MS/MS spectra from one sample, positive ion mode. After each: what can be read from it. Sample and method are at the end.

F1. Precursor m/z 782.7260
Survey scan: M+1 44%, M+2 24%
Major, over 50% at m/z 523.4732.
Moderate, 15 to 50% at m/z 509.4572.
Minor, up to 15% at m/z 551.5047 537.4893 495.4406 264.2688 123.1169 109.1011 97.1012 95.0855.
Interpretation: triacylglycerol; TG 45:0; C48H92O6; [M+NH4]+. RT = 11.9 min CE 35.
Annotated peaks: 95.0855 C7H11+; 109.1011 C8H13+; 509.4572 C32H61O4+; 523.4732 C33H63O4+; 537.4893 C34H65O4+

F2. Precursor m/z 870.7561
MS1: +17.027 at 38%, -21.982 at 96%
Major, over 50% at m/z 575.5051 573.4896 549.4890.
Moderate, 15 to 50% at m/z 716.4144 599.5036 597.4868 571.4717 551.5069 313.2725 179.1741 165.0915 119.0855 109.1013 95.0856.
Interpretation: Level 3: TG 52:5 | C55H96O6 | [M+NH4]+. RT = 11.8 min CE 35.
Annotated peaks: 95.0856 C7H11+; 109.1013 C8H13+; 119.0855 C9H11+; 165.0915 C10H13O2+; 549.4890 C35H65O4+; 551.5069 C38H65NO+•; 571.4717 C37H63O4+; 573.4896 C37H65O4+; 575.5051 C37H67O4+; 597.4868 C39H65O4+; 599.5036 C39H67O4+

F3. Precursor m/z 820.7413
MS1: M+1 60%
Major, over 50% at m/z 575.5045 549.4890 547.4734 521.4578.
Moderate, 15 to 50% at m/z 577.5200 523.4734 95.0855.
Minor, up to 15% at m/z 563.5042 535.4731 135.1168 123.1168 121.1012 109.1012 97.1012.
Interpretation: Lipid: TG 48:2 (C51H94O6, [M+NH4]+). RT = 12.0 min CE 35.
Annotated peaks: 95.0855 C7H11+; 97.1012 C7H13+; 109.1012 C8H13+; 121.1012 C9H13+; 123.1168 C9H15+; 135.1168 C10H15+; 521.4578 C33H61O4+; 523.4734 C33H63O4+; 535.4731 C34H63O4+; 547.4734 C35H63O4+; 549.4890 C35H65O4+; 563.5042 C36H67O4+; 575.5045 C37H67O4+; 577.5200 C37H69O4+

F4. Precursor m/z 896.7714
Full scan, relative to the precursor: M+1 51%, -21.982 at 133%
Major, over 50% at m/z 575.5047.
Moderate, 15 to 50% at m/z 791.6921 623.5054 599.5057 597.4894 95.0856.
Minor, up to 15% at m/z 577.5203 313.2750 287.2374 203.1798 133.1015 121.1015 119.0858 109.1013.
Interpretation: Ion C57H102NO6+, likely [M+NH4]+ of C57H98O6; structure open. Likely class: Glycerolipids. Confidence 0.99. RT = 11.9 min CE 35.
Annotated peaks: 95.0856 C7H11+; 109.1013 C8H13+; 119.0858 C9H11+; 121.1015 C9H13+; 203.1798 C15H23+; 287.2374 C20H31O+; 313.2750 C19H37O3+; 575.5047 C37H67O4+; 577.5203 C37H69O4+; 597.4894 C39H65O4+; 599.5057 C39H67O4+; 623.5054 C41H67O4+; 791.6921 C53H91O4+

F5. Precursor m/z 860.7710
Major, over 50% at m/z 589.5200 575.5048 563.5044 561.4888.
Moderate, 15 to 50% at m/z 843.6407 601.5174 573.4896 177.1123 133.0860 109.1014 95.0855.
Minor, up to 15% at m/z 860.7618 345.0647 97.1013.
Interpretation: Ion C54H102NO6+, likely [M+NH4]+ of C54H98O6; structure open. Likely class: Glycerolipids. Confidence 0.96. RT = 12.1 min CE 35.
Annotated peaks: 95.0855 C7H11+; 97.1013 C7H13+; 109.1014 C8H13+; 561.4888 C36H65O4+; 563.5044 C36H67O4+; 573.4896 C37H65O4+; 575.5048 C37H67O4+; 589.5200 C38H69O4+; 860.7618 C54H102NO6+ precursor

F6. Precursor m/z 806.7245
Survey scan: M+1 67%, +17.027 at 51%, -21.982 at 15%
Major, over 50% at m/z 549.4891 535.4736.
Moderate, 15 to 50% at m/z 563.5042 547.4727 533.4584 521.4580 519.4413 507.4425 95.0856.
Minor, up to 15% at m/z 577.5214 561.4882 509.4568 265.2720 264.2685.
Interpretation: Lipid: TG 47:2 (C50H92O6, [M+NH4]+). RT = 11.8 min CE 35.
Annotated peaks: 95.0856 C7H11+; 264.2685 C18H34N+; 507.4425 C32H59O4+; 509.4568 C32H61O4+; 519.4413 C33H59O4+; 521.4580 C33H61O4+; 533.4584 C34H61O4+; 535.4736 C34H63O4+; 547.4727 C35H63O4+; 549.4891 C35H65O4+; 561.4882 C36H65O4+; 563.5042 C36H67O4+; 577.5214 C37H69O4+

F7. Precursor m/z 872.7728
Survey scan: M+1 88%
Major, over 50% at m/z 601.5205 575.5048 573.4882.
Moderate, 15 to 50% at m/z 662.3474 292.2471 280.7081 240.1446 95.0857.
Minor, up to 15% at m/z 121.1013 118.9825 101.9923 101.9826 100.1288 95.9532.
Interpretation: triacylglycerol; TG 52:4; C55H98O6; [M+NH4]+. RT = 11.9 min CE 35.
Annotated peaks: 95.0857 C7H11+; 101.9826 C2NO4+; 121.1013 C9H13+; 240.1446 C9H22NO6+; 573.4882 C37H65O4+; 575.5048 C37H67O4+; 601.5205 C39H69O4+

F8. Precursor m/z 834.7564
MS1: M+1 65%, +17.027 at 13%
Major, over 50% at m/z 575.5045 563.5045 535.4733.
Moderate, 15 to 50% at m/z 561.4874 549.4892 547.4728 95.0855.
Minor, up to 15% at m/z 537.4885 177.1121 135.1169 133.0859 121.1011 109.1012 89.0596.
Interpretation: triacylglycerol; TG 49:2; C52H96O6; [M+NH4]+. RT = 12.1 min CE 35.
Annotated peaks: 95.0855 C7H11+; 109.1012 C8H13+; 121.1011 C9H13+; 135.1169 C10H15+; 535.4733 C34H63O4+; 537.4885 C34H65O4+; 547.4728 C35H63O4+; 549.4892 C35H65O4+; 561.4874 C36H65O4+; 563.5045 C36H67O4+; 575.5045 C37H67O4+

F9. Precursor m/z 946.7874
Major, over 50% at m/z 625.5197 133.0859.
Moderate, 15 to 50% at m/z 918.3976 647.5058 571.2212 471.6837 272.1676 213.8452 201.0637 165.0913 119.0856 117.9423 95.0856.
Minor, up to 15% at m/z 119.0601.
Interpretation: Composition C61H104NO6+; not identified further. Likely class: Glycerolipids. Confidence 0.99. RT = 11.8 min CE 35.
Annotated peaks: 95.0856 C7H11+; 119.0856 C9H11+; 165.0913 C10H13O2+; 201.0637 C8H11NO5+•; 625.5197 C41H69O4+; 647.5058 C43H67O4+

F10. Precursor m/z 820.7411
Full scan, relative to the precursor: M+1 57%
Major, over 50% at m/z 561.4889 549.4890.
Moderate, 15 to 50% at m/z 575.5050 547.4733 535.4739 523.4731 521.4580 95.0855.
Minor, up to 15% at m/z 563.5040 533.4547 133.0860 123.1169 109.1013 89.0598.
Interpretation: Lipid: TG 48:2 (C51H94O6, [M+NH4]+). RT = 11.8 min CE 35.
Annotated peaks: 95.0855 C7H11+; 109.1013 C8H13+; 123.1169 C9H15+; 521.4580 C33H61O4+; 523.4731 C33H63O4+; 535.4739 C34H63O4+; 547.4733 C35H63O4+; 549.4890 C35H65O4+; 561.4889 C36H65O4+; 563.5040 C36H67O4+; 575.5050 C37H67O4+

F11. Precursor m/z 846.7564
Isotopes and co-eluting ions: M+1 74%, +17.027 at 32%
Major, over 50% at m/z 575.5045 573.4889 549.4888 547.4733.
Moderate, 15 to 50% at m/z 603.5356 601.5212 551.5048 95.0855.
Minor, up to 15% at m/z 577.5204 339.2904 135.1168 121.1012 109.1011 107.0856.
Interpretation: triacylglycerol; TG 50:3; C53H96O6; [M+NH4]+. Sum composition; the individual chains are not resolved. RT = 12.1 min CE 35.
Annotated peaks: 95.0855 C7H11+; 107.0856 C8H11+; 109.1011 C8H13+; 121.1012 C9H13+; 135.1168 C10H15+; 339.2904 C21H39O3+; 547.4733 C35H63O4+; 549.4888 C35H65O4+; 551.5048 C35H67O4+; 573.4889 C37H65O4+; 575.5045 C37H67O4+; 577.5204 C37H69O4+; 601.5212 C39H69O4+; 603.5356 C39H71O4+

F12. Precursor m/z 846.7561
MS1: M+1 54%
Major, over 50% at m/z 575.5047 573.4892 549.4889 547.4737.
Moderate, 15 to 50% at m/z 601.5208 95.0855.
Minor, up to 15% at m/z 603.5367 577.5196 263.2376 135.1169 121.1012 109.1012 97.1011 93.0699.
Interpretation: Level 3: TG 50:3 | C53H96O6 | [M+NH4]+. RT = 12.0 min CE 35.
Annotated peaks: 93.0699 C7H9+; 95.0855 C7H11+; 97.1011 C7H13+; 109.1012 C8H13+; 121.1012 C9H13+; 135.1169 C10H15+; 263.2376 C18H31O+; 547.4737 C35H63O4+; 549.4889 C35H65O4+; 573.4892 C37H65O4+; 575.5047 C37H67O4+; 577.5196 C37H69O4+; 601.5208 C39H69O4+; 603.5367 C39H71O4+

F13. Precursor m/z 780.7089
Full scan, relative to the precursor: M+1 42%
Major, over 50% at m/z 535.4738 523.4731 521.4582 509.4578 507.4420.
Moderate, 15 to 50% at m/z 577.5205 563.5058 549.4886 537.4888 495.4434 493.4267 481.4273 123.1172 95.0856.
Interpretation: triacylglycerol; TG 45:1; C48H90O6; [M+NH4]+. Sum composition; the individual chains are not resolved. RT = 11.7 min CE 35.
Annotated peaks: 95.0856 C7H11+; 123.1172 C9H15+; 481.4273 C30H57O4+; 493.4267 C31H57O4+; 507.4420 C32H59O4+; 509.4578 C32H61O4+; 521.4582 C33H61O4+; 523.4731 C33H63O4+; 535.4738 C34H63O4+; 537.4888 C34H65O4+; 549.4886 C35H65O4+; 563.5058 C36H67O4+; 577.5205 C37H69O4+

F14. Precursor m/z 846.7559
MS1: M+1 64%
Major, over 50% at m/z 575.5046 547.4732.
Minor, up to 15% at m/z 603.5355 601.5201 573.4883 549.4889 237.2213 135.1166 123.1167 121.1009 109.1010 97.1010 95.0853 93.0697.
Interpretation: [M+NH4]+ of TG 50:3, C53H96O6 (rule-based lipid annotation). RT = 11.9 min CE 35.
Annotated peaks: 95.0853 C7H11+; 109.1010 C8H13+; 121.1009 C9H13+; 135.1166 C10H15+; 237.2213 C16H29O+; 547.4732 C35H63O4+; 549.4889 C35H65O4+; 573.4883 C37H65O4+; 575.5046 C37H67O4+; 601.5201 C39H69O4+; 603.5355 C39H71O4+

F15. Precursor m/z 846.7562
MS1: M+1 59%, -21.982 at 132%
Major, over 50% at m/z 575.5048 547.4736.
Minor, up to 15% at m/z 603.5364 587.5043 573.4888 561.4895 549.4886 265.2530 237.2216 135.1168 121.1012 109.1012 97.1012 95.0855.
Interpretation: Ion C53H100NO6+, likely [M+NH4]+ of C53H96O6; structure open. Likely class: Glycerolipids. Confidence 0.95. RT = 11.9 min CE 35.
Annotated peaks: 95.0855 C7H11+; 97.1012 C7H13+; 121.1012 C9H13+; 135.1168 C10H15+; 237.2216 C16H29O+; 547.4736 C35H63O4+; 549.4886 C35H65O4+; 561.4895 C36H65O4+; 575.5048 C37H67O4+

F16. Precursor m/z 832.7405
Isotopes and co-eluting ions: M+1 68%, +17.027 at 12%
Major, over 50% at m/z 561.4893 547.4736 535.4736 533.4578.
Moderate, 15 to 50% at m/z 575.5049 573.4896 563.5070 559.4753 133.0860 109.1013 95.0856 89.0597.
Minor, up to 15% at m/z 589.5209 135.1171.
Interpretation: triacylglycerol; TG 49:3; C52H94O6; [M+NH4]+. RT = 11.7 min CE 35.
Annotated peaks: 95.0856 C7H11+; 109.1013 C8H13+; 135.1171 C10H15+; 533.4578 C34H61O4+; 535.4736 C34H63O4+; 547.4736 C35H63O4+; 561.4893 C36H65O4+; 573.4896 C37H65O4+; 575.5049 C37H67O4+; 589.5209 C38H69O4+

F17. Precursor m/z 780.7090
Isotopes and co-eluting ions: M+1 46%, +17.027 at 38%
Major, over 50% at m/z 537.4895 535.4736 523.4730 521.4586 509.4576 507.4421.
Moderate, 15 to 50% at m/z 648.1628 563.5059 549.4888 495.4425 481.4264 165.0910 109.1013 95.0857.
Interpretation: Level 3: TG 45:1 | C48H90O6 | [M+NH4]+. RT = 11.7 min CE 35.
Annotated peaks: 95.0857 C7H11+; 109.1013 C8H13+; 165.0910 C10H13O2+; 481.4264 C30H57O4+; 495.4425 C31H59O4+; 507.4421 C32H59O4+; 509.4576 C32H61O4+; 521.4586 C33H61O4+; 523.4730 C33H63O4+; 535.4736 C34H63O4+; 537.4895 C34H65O4+; 549.4888 C35H65O4+; 563.5059 C36H67O4+

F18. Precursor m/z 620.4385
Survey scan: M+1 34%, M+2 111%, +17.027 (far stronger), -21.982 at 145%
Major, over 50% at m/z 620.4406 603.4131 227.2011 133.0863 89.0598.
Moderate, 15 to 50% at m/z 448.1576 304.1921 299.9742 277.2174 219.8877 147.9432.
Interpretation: Composition C32H62NO10+; not identified further. Confidence 0.97. RT = 11.7 min CE 35.
Annotated peaks: 89.0598 C4H9O2+; 227.2011 C14H27O2+; 277.2174 C18H29O2+; 304.1921 C18H26NO3+; 603.4131 C32H59O10+ (NH3 lost); 620.4406 C32H62NO10+ precursor

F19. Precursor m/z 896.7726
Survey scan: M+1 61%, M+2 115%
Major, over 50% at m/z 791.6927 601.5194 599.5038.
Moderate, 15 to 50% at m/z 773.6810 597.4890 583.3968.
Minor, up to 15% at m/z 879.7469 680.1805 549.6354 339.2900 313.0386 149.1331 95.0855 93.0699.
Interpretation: triacylglycerol; TG 54:6; C57H98O6; [M+NH4]+. RT = 11.8 min CE 35.
Annotated peaks: 93.0699 C7H9+; 95.0855 C7H11+; 149.1331 C11H17+; 339.2900 C21H39O3+; 549.6354 C39H81+; 597.4890 C39H65O4+; 599.5038 C39H67O4+; 601.5194 C39H69O4+; 791.6927 C53H91O4+; 879.7469 C57H99O6+ (NH3 lost)

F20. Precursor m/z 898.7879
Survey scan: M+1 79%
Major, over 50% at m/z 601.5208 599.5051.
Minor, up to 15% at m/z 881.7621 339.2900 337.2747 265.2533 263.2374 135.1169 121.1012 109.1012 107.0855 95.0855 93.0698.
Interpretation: [M+NH4]+ of TG 54:5, C57H100O6 (rule-based lipid annotation). RT = 12.0 min CE 35.
Annotated peaks: 95.0855 C7H11+; 109.1012 C8H13+; 599.5051 C39H67O4+; 601.5208 C39H69O4+; 881.7621 C57H101O6+ (NH3 lost)

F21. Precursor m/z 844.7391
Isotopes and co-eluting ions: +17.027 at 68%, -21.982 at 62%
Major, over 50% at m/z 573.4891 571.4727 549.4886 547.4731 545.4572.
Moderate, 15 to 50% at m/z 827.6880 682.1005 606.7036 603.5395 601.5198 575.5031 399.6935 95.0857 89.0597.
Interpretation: Lipid: TG 50:4 (C53H94O6, [M+NH4]+). RT = 11.7 min CE 35.
Annotated peaks: 95.0857 C7H11+; 545.4572 C35H61O4+; 547.4731 C35H63O4+; 549.4886 C35H65O4+; 571.4727 C37H63O4+; 573.4891 C37H65O4+; 575.5031 C37H67O4+; 601.5198 C39H69O4+

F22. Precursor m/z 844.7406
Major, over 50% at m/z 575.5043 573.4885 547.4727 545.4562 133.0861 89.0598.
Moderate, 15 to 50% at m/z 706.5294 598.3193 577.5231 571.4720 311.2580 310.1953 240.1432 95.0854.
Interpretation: Composition C53H98NO6+; not identified further. Likely class: Glycerolipids. Confidence 1.00. RT = 11.8 min CE 35.
Annotated peaks: 95.0854 C7H11+; 311.2580 C19H35O3+; 545.4562 C35H61O4+; 547.4727 C35H63O4+; 571.4720 C37H63O4+; 573.4885 C37H65O4+; 575.5043 C37H67O4+

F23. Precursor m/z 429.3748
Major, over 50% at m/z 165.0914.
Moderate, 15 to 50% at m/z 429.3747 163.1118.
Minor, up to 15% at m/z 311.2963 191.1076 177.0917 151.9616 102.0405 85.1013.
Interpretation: Composition C29H49O2+; not identified further. Likely class: Prenol lipids. Confidence 0.98. RT = 12.1 min CE 35.
Annotated peaks: 85.1013 C6H13+; 163.1118 C11H15O+; 165.0914 C10H13O2+; 177.0917 C11H13O2+; 191.1076 C12H15O2+; 429.3747 C29H49O2+ precursor
Possible structures for C29H48O2 [M+H]+ (probability): Cc1c(C)c2c(c(C)c1O)CCC(C)(C=CCC(C)CCCC(C)CCCC(C)C)O2 0.26; other 0.74

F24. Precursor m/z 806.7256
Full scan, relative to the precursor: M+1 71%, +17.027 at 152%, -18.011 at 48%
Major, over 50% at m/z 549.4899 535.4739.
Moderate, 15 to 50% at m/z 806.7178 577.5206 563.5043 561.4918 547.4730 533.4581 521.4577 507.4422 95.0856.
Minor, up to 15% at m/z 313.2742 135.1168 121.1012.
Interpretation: Level 3: TG 47:2 | C50H92O6 | [M+NH4]+. RT = 11.9 min CE 35.
Annotated peaks: 95.0856 C7H11+; 121.1012 C9H13+; 135.1168 C10H15+; 313.2742 C19H37O3+; 507.4422 C32H59O4+; 521.4577 C33H61O4+; 533.4581 C34H61O4+; 535.4739 C34H63O4+; 547.4730 C35H63O4+; 549.4899 C35H65O4+; 563.5043 C36H67O4+; 577.5206 C37H69O4+; 806.7178 C50H96NO6+ precursor

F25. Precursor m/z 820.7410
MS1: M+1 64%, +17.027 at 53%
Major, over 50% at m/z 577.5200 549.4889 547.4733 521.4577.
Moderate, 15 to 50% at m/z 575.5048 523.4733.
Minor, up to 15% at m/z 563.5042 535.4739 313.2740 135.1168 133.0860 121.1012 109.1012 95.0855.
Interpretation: Level 3: TG 48:2 | C51H94O6 | [M+NH4]+. RT = 12.1 min CE 35.
Annotated peaks: 95.0855 C7H11+; 109.1012 C8H13+; 121.1012 C9H13+; 135.1168 C10H15+; 313.2740 C19H37O3+; 521.4577 C33H61O4+; 523.4733 C33H63O4+; 535.4739 C34H63O4+; 547.4733 C35H63O4+; 549.4889 C35H65O4+; 563.5042 C36H67O4+; 575.5048 C37H67O4+; 577.5200 C37H69O4+

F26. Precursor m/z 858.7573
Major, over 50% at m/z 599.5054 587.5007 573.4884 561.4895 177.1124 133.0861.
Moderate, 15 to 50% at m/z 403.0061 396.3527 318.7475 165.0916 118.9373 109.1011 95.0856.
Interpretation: Ion C54H100NO6+, likely [M+NH4]+ of C54H96O6; structure open. Likely class: Glycerolipids. Confidence 1.00. RT = 11.7 min CE 35.
Annotated peaks: 95.0856 C7H11+; 109.1011 C8H13+; 165.0916 C10H13O2+; 561.4895 C36H65O4+; 573.4884 C37H65O4+; 599.5054 C39H67O4+

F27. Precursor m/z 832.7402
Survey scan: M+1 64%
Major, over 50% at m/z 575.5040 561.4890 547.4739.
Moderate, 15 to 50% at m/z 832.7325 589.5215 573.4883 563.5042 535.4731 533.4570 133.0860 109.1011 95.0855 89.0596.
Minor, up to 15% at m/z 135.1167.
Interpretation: Lipid: TG 49:3 (C52H94O6, [M+NH4]+). RT = 11.8 min CE 35.
Annotated peaks: 95.0855 C7H11+; 109.1011 C8H13+; 135.1167 C10H15+; 533.4570 C34H61O4+; 535.4731 C34H63O4+; 547.4739 C35H63O4+; 561.4890 C36H65O4+; 563.5042 C36H67O4+; 573.4883 C37H65O4+; 575.5040 C37H67O4+; 589.5215 C38H69O4+; 832.7325 C52H98NO6+ precursor

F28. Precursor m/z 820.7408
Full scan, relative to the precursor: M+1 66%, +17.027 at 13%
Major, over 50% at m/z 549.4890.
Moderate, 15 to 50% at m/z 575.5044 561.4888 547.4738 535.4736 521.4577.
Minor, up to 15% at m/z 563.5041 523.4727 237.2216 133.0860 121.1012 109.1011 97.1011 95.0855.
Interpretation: Level 3: TG 48:2 | C51H94O6 | [M+NH4]+. RT = 11.9 min CE 35.
Annotated peaks: 95.0855 C7H11+; 97.1011 C7H13+; 109.1011 C8H13+; 121.1012 C9H13+; 237.2216 C16H29O+; 521.4577 C33H61O4+; 523.4727 C33H63O4+; 535.4736 C34H63O4+; 547.4738 C35H63O4+; 549.4890 C35H65O4+; 561.4888 C36H65O4+; 563.5041 C36H67O4+; 575.5044 C37H67O4+

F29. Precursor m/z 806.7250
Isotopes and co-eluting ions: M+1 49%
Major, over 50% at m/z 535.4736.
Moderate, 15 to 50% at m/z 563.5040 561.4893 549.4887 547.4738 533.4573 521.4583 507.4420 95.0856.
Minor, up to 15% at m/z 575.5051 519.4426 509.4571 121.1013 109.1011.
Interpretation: Level 3: TG 47:2 | C50H92O6 | [M+NH4]+. RT = 11.8 min CE 35.
Annotated peaks: 95.0856 C7H11+; 109.1011 C8H13+; 121.1013 C9H13+; 507.4420 C32H59O4+; 509.4571 C32H61O4+; 519.4426 C33H59O4+; 521.4583 C33H61O4+; 533.4573 C34H61O4+; 535.4736 C34H63O4+; 547.4738 C35H63O4+; 549.4887 C35H65O4+; 561.4893 C36H65O4+; 563.5040 C36H67O4+; 575.5051 C37H67O4+

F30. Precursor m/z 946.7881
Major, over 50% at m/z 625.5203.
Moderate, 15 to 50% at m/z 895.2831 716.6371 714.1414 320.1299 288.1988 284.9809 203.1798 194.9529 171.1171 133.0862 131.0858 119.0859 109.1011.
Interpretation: Composition C61H104NO6+; not identified further. Likely class: Glycerolipids. Confidence 1.00. RT = 11.7 min CE 35.
Annotated peaks: 109.1011 C8H13+; 119.0859 C9H11+; 131.0858 C10H11+; 171.1171 C13H15+; 203.1798 C15H23+; 625.5203 C41H69O4+; 716.6371 C49H82NO2+

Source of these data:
Sample origin: Homo sapiens
Mass spectrometer: Obitrap ID-X Tribrid
This injection: material: tibial bone; time: 219 days post-mortem; method: reversed-phase C18, positive ESI, lipidomics; decomposition stage: Skeletonised; clinical group: deceased body donor
Study: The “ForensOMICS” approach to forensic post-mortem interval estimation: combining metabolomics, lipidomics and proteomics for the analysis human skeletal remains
